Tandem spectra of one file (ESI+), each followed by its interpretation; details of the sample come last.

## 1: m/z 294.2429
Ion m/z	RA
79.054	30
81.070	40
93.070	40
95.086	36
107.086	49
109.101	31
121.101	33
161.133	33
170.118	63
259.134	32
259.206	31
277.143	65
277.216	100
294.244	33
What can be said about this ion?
Ion formula C18H32NO2+; adduct and structure open. (p = 1.00). Elutes at 6.7 min.
Peak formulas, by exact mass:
- 79.054 = C6H7+
- 81.070 = C6H9+
- 93.070 = C7H9+
- 95.086 = C7H11+ (C11H21NO2 lost)
- 107.086 = C8H11+ (C10H21NO2 lost)
- 109.101 = C8H13+ (C10H19NO2 lost)
- 121.101 = C9H13+ (C9H19NO2 lost)
- 161.133 = C12H17+ (C6H15NO2 lost)
- 170.118 = C9H16NO2+ (C9H16 lost)
- 259.206 = C18H27O+ (H2O + NH3 lost)
- 277.216 = C18H29O2+ (NH3 lost)
- 294.244 = precursor

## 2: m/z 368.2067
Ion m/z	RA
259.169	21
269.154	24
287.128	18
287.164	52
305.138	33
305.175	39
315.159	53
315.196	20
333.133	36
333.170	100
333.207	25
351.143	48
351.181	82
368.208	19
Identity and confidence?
Ion C19H30NO6+, likely [M+NH4]+ of C19H26O6; structure open. (p = 1.00). Elutes at 6.7 min.
Peak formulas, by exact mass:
- 259.169 = C17H23O2+ (C2H7NO4 lost)
- 269.154 = C18H21O2+ (CH9NO4 lost)
- 287.128 = C17H19O4+ (C2H11NO2 lost)
- 287.164 = C18H23O3+ (CH7NO3 lost)
- 305.138 = C17H21O5+ (C2H9NO lost)
- 305.175 = C18H25O4+ (CH5NO2 lost)
- 315.159 = C19H23O4+ (2 H2O + NH3 lost)
- 333.170 = C19H25O5+ (H2O + NH3 lost)
- 351.181 = C19H27O6+ (NH3 lost)
- 368.208 = precursor

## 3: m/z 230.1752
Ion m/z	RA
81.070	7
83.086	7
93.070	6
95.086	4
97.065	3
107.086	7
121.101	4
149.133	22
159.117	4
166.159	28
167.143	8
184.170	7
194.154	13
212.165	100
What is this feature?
Ion C12H24NO3+, likely [M+H]+ of C12H23NO3; structure open. Likely class: Fatty Acyls. (p = 0.98). Elutes at 6.7 min.
Chance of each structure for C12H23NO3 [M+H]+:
- 12-amino-12-oxododecanoic acid, NC(=O)CCCCCCCCCCC(=O)O (in silico) 0.21
- none of these 0.79
Peak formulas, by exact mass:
- 81.070 = C6H9+ (C6H15NO3 lost)
- 83.086 = C6H11+ (C6H13NO3 lost)
- 93.070 = C7H9+ (C5H15NO3 lost)
- 107.086 = C8H11+ (C4H13NO3 lost)
- 149.133 = C11H17+ (CH7NO3 lost)
- 159.117 = C12H15+ (H9NO3 lost)
- 166.159 = C11H20N+ (CH2O2 + H2O lost)
- 167.143 = C11H19O+ (CH5NO2 lost)
- 184.170 = C11H22NO+ (CH2O2 lost)
- 194.154 = C12H20NO+ (2 H2O lost)
- 212.165 = C12H22NO2+ (H2O lost)

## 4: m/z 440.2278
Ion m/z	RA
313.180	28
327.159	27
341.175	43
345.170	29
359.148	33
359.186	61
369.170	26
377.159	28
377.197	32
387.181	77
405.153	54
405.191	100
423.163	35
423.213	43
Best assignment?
Ion C22H34NO8+, likely [M+NH4]+ of C22H30O8; structure open. (p = 0.91). Elutes at 6.7 min.
Peak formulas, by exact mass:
- 313.180 = C20H25O3+ (C2H9NO5 lost)
- 327.159 = C20H23O4+ (C2H11NO4 lost)
- 341.175 = C21H25O4+ (CH9NO4 lost)
- 345.170 = C20H25O5+ (C2H9NO3 lost)
- 359.148 = C20H23O6+ (C2H11NO2 lost)
- 359.186 = C21H27O5+ (CH7NO3 lost)
- 369.170 = C22H25O5+ (H9NO3 lost)
- 377.159 = C20H25O7+ (C2H9NO lost)
- 377.197 = C21H29O6+ (CH5NO2 lost)
- 387.181 = C22H27O6+ (2 H2O + NH3 lost)
- 405.191 = C22H29O7+ (H2O + NH3 lost)

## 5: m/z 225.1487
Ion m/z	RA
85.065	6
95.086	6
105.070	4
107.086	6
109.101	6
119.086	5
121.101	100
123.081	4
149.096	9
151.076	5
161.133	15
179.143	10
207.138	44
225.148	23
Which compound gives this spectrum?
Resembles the [M+H]+ spectrum of 2-Methyl-3-methoxy-4-phenylbutyric acid (COC(Cc1ccccc1)C(C)C(=O)O, m/z 209.1172); the precursor differs by +CH4. Formula C13H20O3, [M+H]+. The scaffold is a hypothesis. Elutes at 6.8 min.
Peak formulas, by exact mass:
- 85.065 = C5H9O+ (C8H12O2 lost)
- 95.086 = C7H11+ (C6H10O3 lost)
- 105.070 = C8H9+ (C5H12O3 lost)
- 107.086 = C8H11+ (C5H10O3 lost)
- 109.101 = C8H13+ (C5H8O3 lost)
- 119.086 = C9H11+ (C4H10O3 lost)
- 121.101 = C9H13+ (C4H8O3 lost)
- 123.081 = C8H11O+ (C5H10O2 lost)
- 149.096 = C10H13O+ (C3H8O2 lost)
- 161.133 = C12H17+ (CH2O2 + H2O lost)
- 179.143 = C12H19O+ (CH2O2 lost)
- 207.138 = C13H19O2+ (H2O lost)
- 225.148 = precursor

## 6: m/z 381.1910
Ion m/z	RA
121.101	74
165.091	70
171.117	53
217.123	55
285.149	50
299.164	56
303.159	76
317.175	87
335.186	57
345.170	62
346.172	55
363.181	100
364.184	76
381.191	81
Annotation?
Ion formula C20H29O7+; adduct and structure open. (p = 1.00). Elutes at 6.8 min.
Peak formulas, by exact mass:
- 121.101 = C9H13+
- 165.091 = C10H13O2+
- 171.117 = C13H15+
- 217.123 = C14H17O2+ (C6H12O5 lost)
- 285.149 = C18H21O3+ (C2H8O4 lost)
- 299.164 = C19H23O3+ (CH6O4 lost)
- 303.159 = C18H23O4+ (C2H6O3 lost)
- 317.175 = C19H25O4+ (CH2O2 + H2O lost)
- 335.186 = C19H27O5+ (CH2O2 lost)
- 345.170 = C20H25O5+ (2 H2O lost)
- 363.181 = C20H27O6+ (H2O lost)
- 381.191 = precursor

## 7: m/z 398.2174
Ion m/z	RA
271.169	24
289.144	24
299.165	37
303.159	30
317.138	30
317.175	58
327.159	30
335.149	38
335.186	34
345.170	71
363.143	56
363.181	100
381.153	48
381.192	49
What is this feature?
Ion C20H32NO7+, likely [M+NH4]+ of C20H28O7; structure open. (p = 0.99). Elutes at 6.8 min.
Peak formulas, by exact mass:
- 271.169 = C18H23O2+ (C2H9NO5 lost)
- 289.144 = C17H21O4+ (C3H11NO3 lost)
- 299.165 = C19H23O3+ (CH9NO4 lost)
- 303.159 = C18H23O4+ (C2H9NO3 lost)
- 317.138 = C18H21O5+ (C2H11NO2 lost)
- 317.175 = C19H25O4+ (CH7NO3 lost)
- 327.159 = C20H23O4+ (H9NO3 lost)
- 335.149 = C18H23O6+ (C2H9NO lost)
- 335.186 = C19H27O5+ (CH5NO2 lost)
- 345.170 = C20H25O5+ (2 H2O + NH3 lost)
- 363.181 = C20H27O6+ (H2O + NH3 lost)
- 381.192 = C20H29O7+ (NH3 lost)

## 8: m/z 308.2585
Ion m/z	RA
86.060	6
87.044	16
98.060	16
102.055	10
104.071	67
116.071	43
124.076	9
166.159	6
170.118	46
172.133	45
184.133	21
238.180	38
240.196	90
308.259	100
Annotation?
Ion formula C19H34NO2+; adduct and structure open. (p = 1.00). Elutes at 6.8 min.
Peak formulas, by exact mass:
- 86.060 = C4H8NO+
- 87.044 = C4H7O2+
- 98.060 = C5H8NO+
- 102.055 = C4H8NO2+
- 104.071 = C4H10NO2+
- 116.071 = C5H10NO2+ (C14H24 lost)
- 124.076 = C7H10NO+ (C12H24O lost)
- 166.159 = C11H20N+ (C8H14O2 lost)
- 170.118 = C9H16NO2+ (C10H18 lost)
- 172.133 = C9H18NO2+ (C10H16 lost)
- 184.133 = C10H18NO2+ (C9H16 lost)
- 238.180 = C14H24NO2+ (C5H10 lost)
- 240.196 = C14H26NO2+ (C5H8 lost)
- 308.259 = precursor

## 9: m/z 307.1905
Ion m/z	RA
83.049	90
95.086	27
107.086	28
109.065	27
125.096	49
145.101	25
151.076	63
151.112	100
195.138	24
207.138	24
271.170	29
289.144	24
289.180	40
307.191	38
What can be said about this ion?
Ion formula C18H27O4+; adduct and structure open. (p = 1.00). Elutes at 6.8 min.
Peak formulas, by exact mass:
- 83.049 = C5H7O+
- 95.086 = C7H11+
- 107.086 = C8H11+
- 109.065 = C7H9O+ (C11H18O3 lost)
- 125.096 = C8H13O+ (C10H14O3 lost)
- 145.101 = C11H13+ (C7H14O4 lost)
- 151.076 = C9H11O2+ (C9H16O2 lost)
- 151.112 = C10H15O+ (C8H12O3 lost)
- 195.138 = C12H19O2+ (C6H8O2 lost)
- 207.138 = C13H19O2+ (C5H8O2 lost)
- 271.170 = C18H23O2+ (2 H2O lost)
- 289.180 = C18H25O3+ (H2O lost)
- 307.191 = precursor

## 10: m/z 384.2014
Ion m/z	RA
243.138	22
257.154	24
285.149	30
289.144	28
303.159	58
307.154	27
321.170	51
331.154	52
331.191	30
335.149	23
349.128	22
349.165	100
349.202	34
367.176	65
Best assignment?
Ion C19H30NO7+, likely [M+NH4]+ of C19H26O7; structure open. (p = 0.96). Elutes at 6.8 min.
Peak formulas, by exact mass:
- 243.138 = C16H19O2+ (C3H11NO5 lost)
- 257.154 = C17H21O2+ (C2H9NO5 lost)
- 285.149 = C18H21O3+ (CH9NO4 lost)
- 289.144 = C17H21O4+ (C2H9NO3 lost)
- 303.159 = C18H23O4+ (CH7NO3 lost)
- 307.154 = C17H23O5+ (C2H7NO2 lost)
- 321.170 = C18H25O5+ (CH5NO2 lost)
- 331.154 = C19H23O5+ (2 H2O + NH3 lost)
- 335.149 = C18H23O6+ (CH7NO lost)
- 349.165 = C19H25O6+ (H2O + NH3 lost)
- 367.176 = C19H27O7+ (NH3 lost)

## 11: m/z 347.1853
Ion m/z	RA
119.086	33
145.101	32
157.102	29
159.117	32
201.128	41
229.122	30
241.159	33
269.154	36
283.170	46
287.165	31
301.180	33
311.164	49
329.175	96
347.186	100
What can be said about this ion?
Ion formula C20H27O5+; adduct and structure open. (p = 1.00). Elutes at 6.8 min.
Peak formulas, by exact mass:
- 119.086 = C9H11+
- 145.101 = C11H13+
- 157.102 = C12H13+ (C8H14O5 lost)
- 159.117 = C12H15+ (C8H12O5 lost)
- 201.128 = C14H17O+ (C6H10O4 lost)
- 229.122 = C15H17O2+ (C5H10O3 lost)
- 241.159 = C17H21O+ (C3H6O4 lost)
- 269.154 = C18H21O2+ (C2H6O3 lost)
- 283.170 = C19H23O2+ (CH2O2 + H2O lost)
- 287.165 = C18H23O3+ (C2H4O2 lost)
- 301.180 = C19H25O3+ (CH2O2 lost)
- 311.164 = C20H23O3+ (2 H2O lost)
- 329.175 = C20H25O4+ (H2O lost)
- 347.186 = precursor

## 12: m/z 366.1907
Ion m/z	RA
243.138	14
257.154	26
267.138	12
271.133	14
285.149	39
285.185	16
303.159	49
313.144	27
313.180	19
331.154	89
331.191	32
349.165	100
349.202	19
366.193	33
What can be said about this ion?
Ion C19H28NO6+, likely [M+NH4]+ of C19H24O6; structure open. (p = 0.98). Elutes at 6.8 min.
Peak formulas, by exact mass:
- 243.138 = C16H19O2+ (C3H9NO4 lost)
- 257.154 = C17H21O2+ (C2H7NO4 lost)
- 267.138 = C18H19O2+ (CH9NO4 lost)
- 271.133 = C17H19O3+ (C2H9NO3 lost)
- 285.149 = C18H21O3+ (CH7NO3 lost)
- 303.159 = C18H23O4+ (CH5NO2 lost)
- 313.144 = C19H21O4+ (2 H2O + NH3 lost)
- 331.154 = C19H23O5+ (H2O + NH3 lost)
- 349.165 = C19H25O6+ (NH3 lost)
- 366.193 = precursor

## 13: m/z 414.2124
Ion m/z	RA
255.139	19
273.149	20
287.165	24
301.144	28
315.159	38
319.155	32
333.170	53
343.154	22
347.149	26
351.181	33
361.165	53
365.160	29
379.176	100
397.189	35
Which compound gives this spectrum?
Ion C20H32NO8+, likely [M+NH4]+ of C20H28O8; structure open. (p = 0.98). Elutes at 6.9 min.
Peak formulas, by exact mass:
- 255.139 = C17H19O2+ (C3H13NO6 lost)
- 273.149 = C17H21O3+ (C3H11NO5 lost)
- 287.165 = C18H23O3+ (C2H9NO5 lost)
- 301.144 = C18H21O4+ (C2H11NO4 lost)
- 315.159 = C19H23O4+ (CH9NO4 lost)
- 319.155 = C18H23O5+ (C2H9NO3 lost)
- 333.170 = C19H25O5+ (CH7NO3 lost)
- 343.154 = C20H23O5+ (H9NO3 lost)
- 347.149 = C19H23O6+ (CH9NO2 lost)
- 351.181 = C19H27O6+ (CH5NO2 lost)
- 361.165 = C20H25O6+ (2 H2O + NH3 lost)
- 365.160 = C19H25O7+ (CH7NO lost)
- 379.176 = C20H27O7+ (H2O + NH3 lost)

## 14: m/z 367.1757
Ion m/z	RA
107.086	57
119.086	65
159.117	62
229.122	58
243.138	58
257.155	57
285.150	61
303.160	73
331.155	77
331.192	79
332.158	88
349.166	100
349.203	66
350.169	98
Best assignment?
Ion C19H27O7+, likely [M+H]+ of C19H26O7; structure open. (p = 0.93). Elutes at 7.0 min.
Peak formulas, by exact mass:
- 107.086 = C8H11+
- 119.086 = C9H11+
- 159.117 = C12H15+
- 229.122 = C15H17O2+ (C4H10O5 lost)
- 243.138 = C16H19O2+ (C3H8O5 lost)
- 285.150 = C18H21O3+ (CH6O4 lost)
- 331.155 = C19H23O5+ (2 H2O lost)
- 349.166 = C19H25O6+ (H2O lost)

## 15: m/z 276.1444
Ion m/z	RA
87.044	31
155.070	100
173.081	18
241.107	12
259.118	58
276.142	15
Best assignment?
Ion formula C12H22NO6+; adduct and structure open. (p = 1.00). Elutes at 7.0 min.
Peak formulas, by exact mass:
- 87.044 = C4H7O2+ (C8H15NO4 lost)
- 155.070 = C8H11O3+ (C4H11NO3 lost)
- 173.081 = C8H13O4+ (C4H9NO2 lost)
- 241.107 = C12H17O5+ (H2O + NH3 lost)
- 259.118 = C12H19O6+ (NH3 lost)
- 276.142 = precursor

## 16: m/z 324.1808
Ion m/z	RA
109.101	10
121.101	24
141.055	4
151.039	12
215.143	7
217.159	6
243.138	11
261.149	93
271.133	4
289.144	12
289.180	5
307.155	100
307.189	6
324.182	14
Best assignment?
Ion C17H26NO5+, likely [M+NH4]+ of C17H22O5; structure open. (p = 0.99). Elutes at 7.0 min.
Peak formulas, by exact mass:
- 109.101 = C8H13+
- 121.101 = C9H13+
- 141.055 = C7H9O3+ (C10H17NO2 lost)
- 151.039 = C8H7O3+ (C9H19NO2 lost)
- 215.143 = C15H19O+ (C2H7NO4 lost)
- 217.159 = C15H21O+ (C2H5NO4 lost)
- 243.138 = C16H19O2+ (CH7NO3 lost)
- 261.149 = C16H21O3+ (CH5NO2 lost)
- 289.144 = C17H21O4+ (H2O + NH3 lost)
- 307.155 = C17H23O5+ (NH3 lost)
- 324.182 = precursor

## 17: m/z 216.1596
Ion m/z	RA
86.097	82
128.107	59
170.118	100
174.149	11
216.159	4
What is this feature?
Ethyl 3-(N-butylacetamido)propionate, CCCCN(CCC(=O)OCC)C(C)=O; C11H21NO3, [M+H]+. No standard was run. Likely class: Carboxylic acids and derivatives. (p = 0.96). Elutes at 7.1 min.
Chance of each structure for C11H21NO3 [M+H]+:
- Ethyl 3-(N-butylacetamido)propionate, CCCCN(CCC(=O)OCC)C(C)=O 0.96
- none of these 0.04
Peak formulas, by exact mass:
- 86.097 = C5H12N+ (C6H10O3 lost)
- 128.107 = C7H14NO+ (C4H8O2 lost)
- 170.118 = C9H16NO2+ (C2H6O lost)
- 174.149 = C9H20NO2+ (C2H2O lost)
- 216.159 = precursor

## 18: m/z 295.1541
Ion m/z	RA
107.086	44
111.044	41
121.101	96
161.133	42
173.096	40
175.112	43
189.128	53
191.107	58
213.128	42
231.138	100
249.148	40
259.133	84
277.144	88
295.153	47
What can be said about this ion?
Ion C16H23O5+, likely [M+H]+ of C16H22O5; structure open. (p = 0.96). Elutes at 7.1 min.
Peak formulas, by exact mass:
- 107.086 = C8H11+ (C8H12O5 lost)
- 111.044 = C6H7O2+ (C10H16O3 lost)
- 121.101 = C9H13+ (C7H10O5 lost)
- 161.133 = C12H17+ (C4H6O5 lost)
- 173.096 = C12H13O+ (C4H10O4 lost)
- 175.112 = C12H15O+ (C4H8O4 lost)
- 189.128 = C13H17O+ (C3H6O4 lost)
- 191.107 = C12H15O2+ (C4H8O3 lost)
- 213.128 = C15H17O+ (CH6O4 lost)
- 231.138 = C15H19O2+ (CH2O2 + H2O lost)
- 249.148 = C15H21O3+ (CH2O2 lost)
- 259.133 = C16H19O3+ (2 H2O lost)
- 277.144 = C16H21O4+ (H2O lost)
- 295.153 = precursor

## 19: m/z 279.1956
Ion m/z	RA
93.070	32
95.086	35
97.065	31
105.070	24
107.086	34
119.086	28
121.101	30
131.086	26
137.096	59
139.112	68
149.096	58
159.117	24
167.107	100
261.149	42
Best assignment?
Ion formula C17H27O3+; adduct and structure open. (p = 0.99). Elutes at 7.1 min.
Peak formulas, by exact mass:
- 93.070 = C7H9+ (C10H18O3 lost)
- 95.086 = C7H11+ (C10H16O3 lost)
- 97.065 = C6H9O+ (C11H18O2 lost)
- 105.070 = C8H9+ (C9H18O3 lost)
- 107.086 = C8H11+ (C9H16O3 lost)
- 119.086 = C9H11+ (C8H16O3 lost)
- 121.101 = C9H13+ (C8H14O3 lost)
- 131.086 = C10H11+ (C7H16O3 lost)
- 137.096 = C9H13O+ (C8H14O2 lost)
- 139.112 = C9H15O+ (C8H12O2 lost)
- 149.096 = C10H13O+ (C7H14O2 lost)
- 159.117 = C12H15+ (C5H12O3 lost)
- 167.107 = C10H15O2+ (C7H12O lost)

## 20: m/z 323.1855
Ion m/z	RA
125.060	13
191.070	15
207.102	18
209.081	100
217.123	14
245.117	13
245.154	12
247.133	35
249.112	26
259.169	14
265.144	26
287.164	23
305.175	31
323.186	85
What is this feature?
Ion formula C18H27O5+; adduct and structure open. (p = 1.00). Elutes at 7.1 min.
Peak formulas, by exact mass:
- 125.060 = C7H9O2+ (C11H18O3 lost)
- 191.070 = C11H11O3+ (C7H16O2 lost)
- 207.102 = C12H15O3+ (C6H12O2 lost)
- 209.081 = C11H13O4+ (C7H14O lost)
- 217.123 = C14H17O2+ (C4H10O3 lost)
- 245.117 = C15H17O3+ (C3H10O2 lost)
- 245.154 = C16H21O2+ (C2H6O3 lost)
- 247.133 = C15H19O3+ (C3H8O2 lost)
- 249.112 = C14H17O4+ (C4H10O lost)
- 259.169 = C17H23O2+ (CH2O2 + H2O lost)
- 265.144 = C15H21O4+ (C3H6O lost)
- 287.164 = C18H23O3+ (2 H2O lost)
- 305.175 = C18H25O4+ (H2O lost)
- 323.186 = precursor

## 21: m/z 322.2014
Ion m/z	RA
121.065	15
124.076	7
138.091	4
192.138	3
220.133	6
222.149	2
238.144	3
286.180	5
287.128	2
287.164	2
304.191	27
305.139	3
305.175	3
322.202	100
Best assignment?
Ion formula C18H28NO4+; adduct and structure open. (p = 1.00). Elutes at 7.1 min.
Peak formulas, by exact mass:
- 121.065 = C8H9O+
- 124.076 = C7H10NO+ (C11H18O3 lost)
- 138.091 = C8H12NO+ (C10H16O3 lost)
- 192.138 = C12H18NO+ (C6H10O3 lost)
- 220.133 = C13H18NO2+ (C5H10O2 lost)
- 222.149 = C13H20NO2+ (C5H8O2 lost)
- 238.144 = C13H20NO3+ (C5H8O lost)
- 286.180 = C18H24NO2+ (2 H2O lost)
- 287.164 = C18H23O3+ (H2O + NH3 lost)
- 304.191 = C18H26NO3+ (H2O lost)
- 305.175 = C18H25O4+ (NH3 lost)
- 322.202 = precursor

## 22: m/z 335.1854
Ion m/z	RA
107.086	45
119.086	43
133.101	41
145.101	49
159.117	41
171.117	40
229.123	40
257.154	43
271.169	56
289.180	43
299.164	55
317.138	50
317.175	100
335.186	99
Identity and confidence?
Ion formula C19H27O5+; adduct and structure open. (p = 1.00). Elutes at 7.2 min.
Peak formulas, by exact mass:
- 107.086 = C8H11+
- 119.086 = C9H11+
- 133.101 = C10H13+
- 145.101 = C11H13+ (C8H14O5 lost)
- 159.117 = C12H15+ (C7H12O5 lost)
- 171.117 = C13H15+ (C6H12O5 lost)
- 229.123 = C15H17O2+ (C4H10O3 lost)
- 257.154 = C17H21O2+ (C2H6O3 lost)
- 271.169 = C18H23O2+ (CH2O2 + H2O lost)
- 289.180 = C18H25O3+ (CH2O2 lost)
- 299.164 = C19H23O3+ (2 H2O lost)
- 317.175 = C19H25O4+ (H2O lost)
- 335.186 = precursor

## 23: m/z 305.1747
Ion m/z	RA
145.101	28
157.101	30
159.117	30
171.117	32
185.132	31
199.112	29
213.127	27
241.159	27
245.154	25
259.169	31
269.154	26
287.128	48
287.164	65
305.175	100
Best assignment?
Ion formula C18H25O4+; adduct and structure open. (p = 1.00). Elutes at 7.2 min.
Peak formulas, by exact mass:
- 145.101 = C11H13+ (C7H12O4 lost)
- 157.101 = C12H13+ (C6H12O4 lost)
- 159.117 = C12H15+ (C6H10O4 lost)
- 171.117 = C13H15+ (C5H10O4 lost)
- 185.132 = C14H17+ (C4H8O4 lost)
- 199.112 = C14H15O+ (C4H10O3 lost)
- 213.127 = C15H17O+ (C3H8O3 lost)
- 241.159 = C17H21O+ (CH2O2 + H2O lost)
- 245.154 = C16H21O2+ (C2H4O2 lost)
- 259.169 = C17H23O2+ (CH2O2 lost)
- 269.154 = C18H21O2+ (2 H2O lost)
- 287.164 = C18H23O3+ (H2O lost)
- 305.175 = precursor

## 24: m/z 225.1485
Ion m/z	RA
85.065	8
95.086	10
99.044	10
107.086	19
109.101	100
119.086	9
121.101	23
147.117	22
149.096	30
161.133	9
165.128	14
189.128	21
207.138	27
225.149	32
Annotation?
Ion C13H21O3+, likely [M+H]+ of C13H20O3; structure open. (p = 0.90). Elutes at 7.2 min.
Peak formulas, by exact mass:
- 85.065 = C5H9O+ (C8H12O2 lost)
- 95.086 = C7H11+ (C6H10O3 lost)
- 99.044 = C5H7O2+ (C8H14O lost)
- 107.086 = C8H11+ (C5H10O3 lost)
- 109.101 = C8H13+ (C5H8O3 lost)
- 119.086 = C9H11+ (C4H10O3 lost)
- 121.101 = C9H13+ (C4H8O3 lost)
- 147.117 = C11H15+ (C2H6O3 lost)
- 149.096 = C10H13O+ (C3H8O2 lost)
- 161.133 = C12H17+ (CH2O2 + H2O lost)
- 165.128 = C11H17O+ (C2H4O2 lost)
- 189.128 = C13H17O+ (2 H2O lost)
- 207.138 = C13H19O2+ (H2O lost)
- 225.149 = precursor

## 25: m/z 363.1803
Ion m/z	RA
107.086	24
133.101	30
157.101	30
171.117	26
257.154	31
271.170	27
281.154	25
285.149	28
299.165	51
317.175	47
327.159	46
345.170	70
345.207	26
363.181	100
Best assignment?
Ion formula C20H27O6+; adduct and structure open. (p = 1.00). Elutes at 7.2 min.
Peak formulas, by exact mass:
- 107.086 = C8H11+
- 133.101 = C10H13+
- 157.101 = C12H13+
- 171.117 = C13H15+ (C7H12O6 lost)
- 257.154 = C17H21O2+ (C3H6O4 lost)
- 271.170 = C18H23O2+ (C2H4O4 lost)
- 281.154 = C19H21O2+ (CH6O4 lost)
- 285.149 = C18H21O3+ (C2H6O3 lost)
- 299.165 = C19H23O3+ (CH2O2 + H2O lost)
- 317.175 = C19H25O4+ (CH2O2 lost)
- 327.159 = C20H23O4+ (2 H2O lost)
- 345.170 = C20H25O5+ (H2O lost)
- 363.181 = precursor

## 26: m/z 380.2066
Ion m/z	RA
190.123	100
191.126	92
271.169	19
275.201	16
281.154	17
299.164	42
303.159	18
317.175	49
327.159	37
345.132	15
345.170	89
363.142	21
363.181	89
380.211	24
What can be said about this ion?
Ion formula C20H30NO6+; adduct and structure open. (p = 0.99). Elutes at 7.2 min.
Peak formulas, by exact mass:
- 190.123 = C12H16NO+ (C8H14O5 lost)
- 271.169 = C18H23O2+ (C2H7NO4 lost)
- 275.201 = C18H27O2+ (C2H3NO4 lost)
- 281.154 = C19H21O2+ (CH9NO4 lost)
- 299.164 = C19H23O3+ (CH7NO3 lost)
- 303.159 = C18H23O4+ (C2H7NO2 lost)
- 317.175 = C19H25O4+ (CH5NO2 lost)
- 327.159 = C20H23O4+ (2 H2O + NH3 lost)
- 345.170 = C20H25O5+ (H2O + NH3 lost)
- 363.181 = C20H27O6+ (NH3 lost)
- 380.211 = precursor

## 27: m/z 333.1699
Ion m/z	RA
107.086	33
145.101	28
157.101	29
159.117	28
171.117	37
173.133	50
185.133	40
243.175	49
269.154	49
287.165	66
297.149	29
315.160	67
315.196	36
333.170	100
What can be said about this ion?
Ion formula C19H25O5+; adduct and structure open. (p = 1.00). Elutes at 7.2 min.
Peak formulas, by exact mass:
- 107.086 = C8H11+
- 145.101 = C11H13+ (C8H12O5 lost)
- 157.101 = C12H13+ (C7H12O5 lost)
- 159.117 = C12H15+ (C7H10O5 lost)
- 171.117 = C13H15+ (C6H10O5 lost)
- 173.133 = C13H17+ (C6H8O5 lost)
- 185.133 = C14H17+ (C5H8O5 lost)
- 243.175 = C17H23O+ (C2H2O4 lost)
- 269.154 = C18H21O2+ (CH2O2 + H2O lost)
- 287.165 = C18H23O3+ (CH2O2 lost)
- 297.149 = C19H21O3+ (2 H2O lost)
- 315.160 = C19H23O4+ (H2O lost)
- 333.170 = precursor

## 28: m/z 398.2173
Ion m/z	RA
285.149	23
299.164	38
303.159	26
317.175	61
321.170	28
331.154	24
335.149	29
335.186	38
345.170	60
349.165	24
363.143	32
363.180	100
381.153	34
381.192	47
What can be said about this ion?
Ion C20H32NO7+, likely [M+NH4]+ of C20H28O7; structure open. (p = 0.96). Elutes at 7.2 min.
Peak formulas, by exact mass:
- 285.149 = C18H21O3+ (C2H11NO4 lost)
- 299.164 = C19H23O3+ (CH9NO4 lost)
- 303.159 = C18H23O4+ (C2H9NO3 lost)
- 317.175 = C19H25O4+ (CH7NO3 lost)
- 321.170 = C18H25O5+ (C2H7NO2 lost)
- 331.154 = C19H23O5+ (CH9NO2 lost)
- 335.149 = C18H23O6+ (C2H9NO lost)
- 335.186 = C19H27O5+ (CH5NO2 lost)
- 345.170 = C20H25O5+ (2 H2O + NH3 lost)
- 349.165 = C19H25O6+ (CH7NO lost)
- 363.180 = C20H27O6+ (H2O + NH3 lost)
- 381.192 = C20H29O7+ (NH3 lost)

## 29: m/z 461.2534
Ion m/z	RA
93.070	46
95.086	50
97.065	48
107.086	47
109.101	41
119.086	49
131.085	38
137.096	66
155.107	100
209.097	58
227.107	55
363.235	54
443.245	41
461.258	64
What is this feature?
Not annotated. Elutes at 7.2 min.

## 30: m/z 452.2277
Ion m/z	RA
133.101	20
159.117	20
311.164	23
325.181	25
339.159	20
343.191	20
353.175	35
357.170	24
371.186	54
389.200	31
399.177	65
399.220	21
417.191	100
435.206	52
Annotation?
Ion C23H34NO8+, likely [M+NH4]+ of C23H30O8; structure open. (p = 0.99). Elutes at 7.2 min.
Peak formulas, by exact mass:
- 133.101 = C10H13+
- 159.117 = C12H15+
- 311.164 = C20H23O3+ (C3H11NO5 lost)
- 325.181 = C21H25O3+ (C2H9NO5 lost)
- 339.159 = C21H23O4+ (C2H11NO4 lost)
- 343.191 = C21H27O4+ (C2H7NO4 lost)
- 353.175 = C22H25O4+ (CH9NO4 lost)
- 357.170 = C21H25O5+ (C2H9NO3 lost)
- 371.186 = C22H27O5+ (CH7NO3 lost)
- 417.191 = C23H29O7+ (H2O + NH3 lost)

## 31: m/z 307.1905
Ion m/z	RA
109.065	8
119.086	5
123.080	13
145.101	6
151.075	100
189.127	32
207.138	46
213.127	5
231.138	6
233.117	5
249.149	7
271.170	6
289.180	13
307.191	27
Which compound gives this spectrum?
Ion formula C18H27O4+; adduct and structure open. (p = 1.00). Elutes at 7.3 min.
Peak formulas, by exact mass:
- 109.065 = C7H9O+ (C11H18O3 lost)
- 119.086 = C9H11+ (C9H16O4 lost)
- 123.080 = C8H11O+ (C10H16O3 lost)
- 145.101 = C11H13+ (C7H14O4 lost)
- 151.075 = C9H11O2+ (C9H16O2 lost)
- 189.127 = C13H17O+ (C5H10O3 lost)
- 207.138 = C13H19O2+ (C5H8O2 lost)
- 213.127 = C15H17O+ (C3H10O3 lost)
- 231.138 = C15H19O2+ (C3H8O2 lost)
- 233.117 = C14H17O3+ (C4H10O lost)
- 249.149 = C15H21O3+ (C3H6O lost)
- 271.170 = C18H23O2+ (2 H2O lost)
- 289.180 = C18H25O3+ (H2O lost)
- 307.191 = precursor

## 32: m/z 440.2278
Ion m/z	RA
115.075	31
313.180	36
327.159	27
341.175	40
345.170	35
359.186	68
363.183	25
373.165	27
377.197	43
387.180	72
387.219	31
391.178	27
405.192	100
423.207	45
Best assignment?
Ion C22H34NO8+, likely [M+NH4]+ of C22H30O8; structure open. (p = 0.95). Elutes at 7.3 min.
Peak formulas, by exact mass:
- 115.075 = C6H11O2+
- 313.180 = C20H25O3+ (C2H9NO5 lost)
- 327.159 = C20H23O4+ (C2H11NO4 lost)
- 341.175 = C21H25O4+ (CH9NO4 lost)
- 345.170 = C20H25O5+ (C2H9NO3 lost)
- 359.186 = C21H27O5+ (CH7NO3 lost)
- 373.165 = C21H25O6+ (CH9NO2 lost)
- 377.197 = C21H29O6+ (CH5NO2 lost)
- 387.180 = C22H27O6+ (2 H2O + NH3 lost)
- 405.192 = C22H29O7+ (H2O + NH3 lost)

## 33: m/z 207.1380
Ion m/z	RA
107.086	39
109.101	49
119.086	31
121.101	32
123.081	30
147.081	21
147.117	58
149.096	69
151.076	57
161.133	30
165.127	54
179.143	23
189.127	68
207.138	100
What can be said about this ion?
Ion formula C13H19O2+; adduct and structure open. (p = 1.00). Elutes at 7.3 min.
Peak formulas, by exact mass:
- 107.086 = C8H11+ (C5H8O2 lost)
- 109.101 = C8H13+ (C5H6O2 lost)
- 119.086 = C9H11+ (C4H8O2 lost)
- 121.101 = C9H13+ (C4H6O2 lost)
- 123.081 = C8H11O+ (C5H8O lost)
- 147.081 = C10H11O+ (C3H8O lost)
- 147.117 = C11H15+ (C2H4O2 lost)
- 149.096 = C10H13O+ (C3H6O lost)
- 151.076 = C9H11O2+ (C4H8 lost)
- 161.133 = C12H17+ (CH2O2 lost)
- 165.127 = C11H17O+ (C2H2O lost)
- 179.143 = C12H19O+ (CO lost)
- 189.127 = C13H17O+ (H2O lost)
- 207.138 = precursor

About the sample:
Source given for the study: environmental samples
MS platform: Q Exactive
Study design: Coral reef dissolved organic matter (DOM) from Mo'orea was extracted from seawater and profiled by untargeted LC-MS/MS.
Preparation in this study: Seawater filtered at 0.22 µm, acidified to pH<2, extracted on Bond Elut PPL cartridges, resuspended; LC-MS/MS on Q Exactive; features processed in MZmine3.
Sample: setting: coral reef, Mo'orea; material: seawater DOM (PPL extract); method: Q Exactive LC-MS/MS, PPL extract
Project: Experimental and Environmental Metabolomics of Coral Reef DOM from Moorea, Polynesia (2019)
